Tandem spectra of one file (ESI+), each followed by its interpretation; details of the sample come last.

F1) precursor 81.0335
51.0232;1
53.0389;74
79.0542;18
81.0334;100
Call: Composition C5H5O+; not identified further. (p = 1.00).
Peak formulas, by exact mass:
53.0389: C4H5+ (loss of CO)
81.0334: precursor

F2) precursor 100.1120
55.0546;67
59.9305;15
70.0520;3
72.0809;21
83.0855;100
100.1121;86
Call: Ion C6H14N+, likely [M+H]+ of C6H13N; structure open. Class: Organonitrogen compounds. (p = 0.87).
Peak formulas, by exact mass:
55.0546: C4H7+ (loss of C2H7N)
72.0809: C4H10N+ (loss of C2H4)
83.0855: C6H11+ (loss of NH3)
100.1121: precursor
Structure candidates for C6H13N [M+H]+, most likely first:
Cyclohexylamine, NC1CCCCC1, p=12%
2,2,3,3-tetramethylaziridine, CC1(C)NC1(C)C, p=4%
other, p=84%

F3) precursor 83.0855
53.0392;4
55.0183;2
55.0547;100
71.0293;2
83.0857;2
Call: Composition C6H11+; not identified further. (p = 1.00).
Peak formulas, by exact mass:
55.0547: C4H7+ (loss of C2H4)
83.0857: precursor

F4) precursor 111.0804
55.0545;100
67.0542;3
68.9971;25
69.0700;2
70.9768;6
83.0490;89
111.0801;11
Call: Composition C7H11O+; not identified further. (p = 1.00).
Peak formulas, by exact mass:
55.0545: C4H7+ (loss of C3H4O)
83.0490: C5H7O+ (loss of C2H4)
111.0801: precursor

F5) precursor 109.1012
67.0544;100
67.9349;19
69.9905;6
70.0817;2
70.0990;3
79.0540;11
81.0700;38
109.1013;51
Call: Composition C8H13+; not identified further. (p = 1.00).
Peak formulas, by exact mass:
67.0544: C5H7+ (loss of C3H6)
79.0540: C6H7+ (loss of C2H6)
81.0700: C6H9+ (loss of C2H4)
109.1013: precursor

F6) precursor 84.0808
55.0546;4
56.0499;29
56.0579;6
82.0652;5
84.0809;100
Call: Ion C5H10N+, likely [M+H]+ of C5H9N; structure open. (p = 0.97).
Peak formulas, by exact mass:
55.0546: C4H7+ (loss of CH3N)
56.0499: C3H6N+ (loss of C2H4)
84.0809: precursor
Structure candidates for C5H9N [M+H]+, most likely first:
Pentanenitrile, CCCCC#N, p=37%
1-cyclopropylaziridine, C1CC1N1CC1, p=10%
N-ethylcyclopropen-1-amine, CCNC1=CC1, p=10%
other, p=43%

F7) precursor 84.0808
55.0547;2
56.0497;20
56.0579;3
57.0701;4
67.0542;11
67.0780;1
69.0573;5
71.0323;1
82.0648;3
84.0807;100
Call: Composition C5H10N+; not identified further. (p = 0.92).
Peak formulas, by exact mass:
55.0547: C4H7+ (loss of CH3N)
56.0497: C3H6N+ (loss of C2H4)
57.0701: C4H9+ (loss of HCN)
67.0542: C5H7+ (loss of NH3)
84.0807: precursor

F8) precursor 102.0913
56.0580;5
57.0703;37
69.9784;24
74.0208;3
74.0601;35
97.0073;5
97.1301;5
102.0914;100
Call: Composition C5H12NO+; not identified further. (p = 1.00).
Peak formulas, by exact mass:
57.0703: C4H9+ (loss of CH3NO)
74.0601: C3H8NO+ (loss of C2H4)
102.0914: precursor

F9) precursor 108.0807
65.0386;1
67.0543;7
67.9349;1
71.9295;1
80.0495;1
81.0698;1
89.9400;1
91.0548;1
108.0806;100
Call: Composition C7H10N+; not identified further. (p = 0.99).
Peak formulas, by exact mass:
65.0386: C5H5+ (loss of C2H5N)
67.0543: C5H7+ (loss of C2H3N)
80.0495: C5H6N+ (loss of C2H4)
81.0698: C6H9+ (loss of HCN)
91.0548: C7H7+ (loss of NH3)
108.0806: precursor

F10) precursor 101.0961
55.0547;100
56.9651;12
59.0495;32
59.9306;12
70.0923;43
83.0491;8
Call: Ion C6H13O+, likely [M+H]+ of C6H12O; structure open. (p = 0.93).
Peak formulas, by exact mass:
55.0547: C4H7+ (loss of C2H6O)
59.0495: C3H7O+ (loss of C3H6)
Structure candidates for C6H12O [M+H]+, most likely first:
3-Hexen-1-ol, CCC=CCCO, p=27%
1-hexen-3-ol, C=CC(O)CCC, p=7%
Methyl isobutyl ketone, CC(=O)CC(C)C, p=6%
3-Methyl-1-penten-3-ol, C=CC(C)(O)CC, p=5%
other, p=55%

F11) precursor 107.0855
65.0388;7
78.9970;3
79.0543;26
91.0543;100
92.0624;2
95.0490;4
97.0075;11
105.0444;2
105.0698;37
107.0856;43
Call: Composition C8H11+; not identified further. (p = 1.00).
Peak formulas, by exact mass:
65.0388: C5H5+ (loss of C3H6)
79.0543: C6H7+ (loss of C2H4)
91.0543: C7H7+ (loss of CH4)
107.0856: precursor

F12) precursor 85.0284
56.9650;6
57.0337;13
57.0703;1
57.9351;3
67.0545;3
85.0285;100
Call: Composition C4H5O2+; not identified further. (p = 0.94).
Peak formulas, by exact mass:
57.0337: C3H5O+ (loss of CO)
85.0285: precursor
Structure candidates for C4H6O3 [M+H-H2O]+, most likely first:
Succinic acid semialdehyde, O=CCCC(=O)O, p=14%
Acetoacetic acid, CC(=O)CC(=O)O, p=7%
other, p=79%

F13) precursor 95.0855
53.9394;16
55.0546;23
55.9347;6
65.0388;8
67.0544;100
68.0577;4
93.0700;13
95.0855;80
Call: Composition C7H11+; not identified further. (p = 1.00).
Peak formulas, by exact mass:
55.0546: C4H7+ (loss of C3H4)
65.0388: C5H5+ (loss of C2H6)
67.0544: C5H7+ (loss of C2H4)
95.0855: precursor
Structure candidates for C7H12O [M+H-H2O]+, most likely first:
2E,4Z-Heptadien-1-ol, CCC=CC=CCO, p=13%
other, p=87%

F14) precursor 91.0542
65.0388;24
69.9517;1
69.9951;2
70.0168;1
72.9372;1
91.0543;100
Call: Composition C7H7+; not identified further. (p = 0.98).
Peak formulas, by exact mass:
65.0388: C5H5+ (loss of C2H2)
91.0543: precursor

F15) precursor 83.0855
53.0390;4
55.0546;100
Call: Composition C6H11+; not identified further. (p = 0.98).
Peak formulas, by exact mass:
55.0546: C4H7+ (loss of C2H4)

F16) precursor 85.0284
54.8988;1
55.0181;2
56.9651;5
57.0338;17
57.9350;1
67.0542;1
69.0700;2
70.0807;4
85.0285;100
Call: Composition C4H5O2+; not identified further. (p = 0.99).
Peak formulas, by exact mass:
55.0181: C3H3O+ (loss of CH2O)
57.0338: C3H5O+ (loss of CO)
85.0285: precursor

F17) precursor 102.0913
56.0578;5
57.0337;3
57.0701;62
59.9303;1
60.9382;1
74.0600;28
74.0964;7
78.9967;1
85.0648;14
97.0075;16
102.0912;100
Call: Composition C5H12NO+; not identified further. (p = 1.00).
Peak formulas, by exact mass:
57.0337: C3H5O+ (loss of C2H7N)
57.0701: C4H9+ (loss of CH3NO)
74.0600: C3H8NO+ (loss of C2H4)
74.0964: C4H12N+ (loss of CO)
85.0648: C5H9O+ (loss of NH3)
102.0912: precursor

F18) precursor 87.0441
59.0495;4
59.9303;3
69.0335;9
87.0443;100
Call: Ion C4H7O2+, likely [M+H]+ of C4H6O2; structure open. (p = 0.98).
Peak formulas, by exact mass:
59.0495: C3H7O+ (loss of CO)
69.0335: C4H5O+ (loss of H2O)
87.0443: precursor
Structure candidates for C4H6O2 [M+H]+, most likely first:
1,4-Butynediol, OCC#CCO, p=7%
CC(=O)C(C)=O, p=3%
other, p=90%

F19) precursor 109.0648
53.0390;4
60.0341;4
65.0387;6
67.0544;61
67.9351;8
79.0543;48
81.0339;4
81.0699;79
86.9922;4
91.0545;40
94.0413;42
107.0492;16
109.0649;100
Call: Ion C7H9O+, likely [M+H]+ of C7H8O; structure open. (p = 0.97).
Peak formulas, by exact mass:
53.0390: C4H5+ (loss of C3H4O)
65.0387: C5H5+ (loss of C2H4O)
67.0544: C5H7+ (loss of C2H2O)
79.0543: C6H7+ (loss of CH2O)
81.0339: C5H5O+ (loss of C2H4)
81.0699: C6H9+ (loss of CO)
91.0545: C7H7+ (loss of H2O)
94.0413: C6H6O+•
109.0649: precursor

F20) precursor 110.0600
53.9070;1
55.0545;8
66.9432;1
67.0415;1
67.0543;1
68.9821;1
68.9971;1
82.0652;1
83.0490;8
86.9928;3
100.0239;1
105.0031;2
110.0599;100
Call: Composition C6H8NO+; not identified further. (p = 0.97).
Peak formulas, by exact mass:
55.0545: C4H7+ (loss of C2HNO)
67.0543: C5H7+ (loss of HNCO)
82.0652: C5H8N+ (loss of CO)
83.0490: C5H7O+ (loss of HCN)
110.0599: precursor

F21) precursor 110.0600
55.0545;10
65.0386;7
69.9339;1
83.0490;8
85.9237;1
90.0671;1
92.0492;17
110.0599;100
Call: Ion C6H8NO+, likely [M+H]+ of C6H7NO; structure open. (p = 0.70).
Peak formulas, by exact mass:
55.0545: C4H7+ (loss of C2HNO)
65.0386: C5H5+ (loss of CH3NO)
83.0490: C5H7O+ (loss of HCN)
92.0492: C6H6N+ (loss of H2O)
110.0599: precursor
Structure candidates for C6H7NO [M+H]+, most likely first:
3-oxocyclopentanecarbonitrile, N#CC1CCC(=O)C1, p=24%
other, p=76%

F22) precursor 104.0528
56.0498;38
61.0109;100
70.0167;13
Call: Ion C4H10NS+, likely [M+H]+ of C4H9NS; structure open. (p = 0.94).
Peak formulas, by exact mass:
56.0498: C3H6N+ (loss of CH4S)
61.0109: C2H5S+ (loss of C2H5N)
Structure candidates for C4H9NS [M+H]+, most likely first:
CSCCC=N (in silico), p=17%
1-(methylsulfanylmethyl)aziridine, CSCN1CC1, p=10%
N-(methylsulfanylmethyl)ethenamine, C=CNCSC, p=5%
other, p=68%

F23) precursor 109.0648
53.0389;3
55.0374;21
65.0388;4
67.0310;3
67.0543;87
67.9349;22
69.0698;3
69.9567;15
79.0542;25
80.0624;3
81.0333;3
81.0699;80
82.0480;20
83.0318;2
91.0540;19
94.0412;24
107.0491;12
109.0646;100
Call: Ion C7H9O+, likely [M+H]+ of C7H8O; structure open. (p = 0.95).
Peak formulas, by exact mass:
65.0388: C5H5+ (loss of C2H4O)
67.0543: C5H7+ (loss of C2H2O)
79.0542: C6H7+ (loss of CH2O)
81.0699: C6H9+ (loss of CO)
91.0540: C7H7+ (loss of H2O)
94.0412: C6H6O+•
109.0646: precursor

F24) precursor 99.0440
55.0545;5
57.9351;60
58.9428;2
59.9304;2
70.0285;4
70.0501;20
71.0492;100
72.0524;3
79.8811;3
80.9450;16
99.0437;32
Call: Composition C5H7O2+; not identified further. (p = 1.00).
Peak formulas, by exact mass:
55.0545: C4H7+ (loss of CO2)
71.0492: C4H7O+ (loss of CO)
99.0437: precursor
Structure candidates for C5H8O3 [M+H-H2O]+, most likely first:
Levulinic acid, CC(=O)CCC(=O)O, p=11%
other, p=89%

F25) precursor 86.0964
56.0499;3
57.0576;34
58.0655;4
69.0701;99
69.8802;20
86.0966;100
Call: Ion C5H12N+, likely [M+H]+ of C5H11N; structure open. (p = 0.80).
Peak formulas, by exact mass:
69.0701: C5H9+ (loss of NH3)
86.0966: precursor

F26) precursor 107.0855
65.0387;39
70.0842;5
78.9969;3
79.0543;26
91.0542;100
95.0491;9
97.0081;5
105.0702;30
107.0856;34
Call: Composition C8H11+; not identified further. (p = 1.00).
Peak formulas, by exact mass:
65.0387: C5H5+ (loss of C3H6)
79.0543: C6H7+ (loss of C2H4)
91.0542: C7H7+ (loss of CH4)
107.0856: precursor

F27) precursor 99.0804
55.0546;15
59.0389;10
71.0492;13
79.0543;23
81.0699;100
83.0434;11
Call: Ion C6H11O+, likely [M+H]+ of C6H10O; structure open. (p = 0.77).
Peak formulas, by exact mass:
55.0546: C4H7+ (loss of C2H4O)
71.0492: C4H7O+ (loss of C2H4)
81.0699: C6H9+ (loss of H2O)
Structure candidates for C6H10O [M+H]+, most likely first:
Cyclohexanone, O=C1CCCCC1, p=25%
3-methylcyclopentanone, CC1CCC(=O)C1, p=8%
4-hexen-3-one, CC=CC(=O)CC, p=7%
other, p=60%

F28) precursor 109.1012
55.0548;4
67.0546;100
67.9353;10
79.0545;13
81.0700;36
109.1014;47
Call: Composition C8H13+; not identified further. (p = 1.00).
Peak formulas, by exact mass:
67.0546: C5H7+ (loss of C3H6)
79.0545: C6H7+ (loss of C2H6)
81.0700: C6H9+ (loss of C2H4)
109.1014: precursor

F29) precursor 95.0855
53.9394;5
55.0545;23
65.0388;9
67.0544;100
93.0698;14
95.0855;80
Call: Composition C7H11+; not identified further. (p = 1.00).
Peak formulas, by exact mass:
55.0545: C4H7+ (loss of C3H4)
65.0388: C5H5+ (loss of C2H6)
67.0544: C5H7+ (loss of C2H4)
95.0855: precursor
